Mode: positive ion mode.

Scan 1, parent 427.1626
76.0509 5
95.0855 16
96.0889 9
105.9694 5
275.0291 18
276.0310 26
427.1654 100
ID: No annotation. Retention time: 523 s.

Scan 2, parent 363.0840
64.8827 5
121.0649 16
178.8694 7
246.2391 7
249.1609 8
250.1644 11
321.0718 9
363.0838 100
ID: Unassigned. Retention time: 524 s.

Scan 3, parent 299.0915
67.0545 1 C5H7+
95.0490 1 C6H7O+
133.0277 1 C8H5O2+
163.0391 24 C9H7O3+
181.0497 7 C9H9O4+
184.0366 2
239.0711 2 C15H11O3+
243.1013 3 C15H15O3+
255.0838 1
256.0724 1
269.0805 21 C16H13O4+
271.0965 3 C16H15O4+
284.0675 9 C16H12O5+•
299.0915 100 precursor
ID: Composition C17H15O5+; not identified further. Estimated probability 0.97. Retention time: 523 s.

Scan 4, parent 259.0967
199.0750 1
201.0545 1 C12H9O3+
213.0544 3 C13H9O3+
226.0627 1
227.0702 12 C14H11O3+
228.0774 1
229.0495 13 C13H9O4+
229.0835 2
241.0862 1 C15H13O3+
244.0730 4 C14H12O4+•
259.0964 100 precursor
ID: C15H14O4, seen as [M+H]+. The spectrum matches Xanthoxyletin, COc1c2c(cc3oc(=O)ccc13)OC(C)(C)C=C2 (MSI level 2). Belongs to Phenylpropanoids and polyketides / Coumarins and derivatives. Retention time: 527 s.

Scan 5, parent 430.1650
91.0540 8 C7H7+
91.9337 3
97.0327 3
100.9335 3
105.0697 22 C8H9+
117.0572 5
117.0699 12 C9H9+
118.0777 8
120.0808 28 C8H10N+
132.0807 100 C9H10N+
143.9031 4
161.0835 8
207.0809 9 C15H11O+
253.0854 14 C16H13O3+
265.0858 45 C17H13O3+
359.7801 4
398.1455 5
412.1539 24 C26H22NO4+
ID: Composition C26H24NO5+; not identified further. Likely class: Neoflavonoids. Estimated probability 1.00. Retention time: 524 s.

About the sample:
Mass spectrometer: Q Exactive
Preparation in this study: Natural product library mixture, with and without UV exposure, analysed by LC-MS on a Q Exactive.
Material: natural products mixture
Treatment: no UV (control)
Project: NIH Natural products mixture exposed to UV light
Keywords: Natural Products
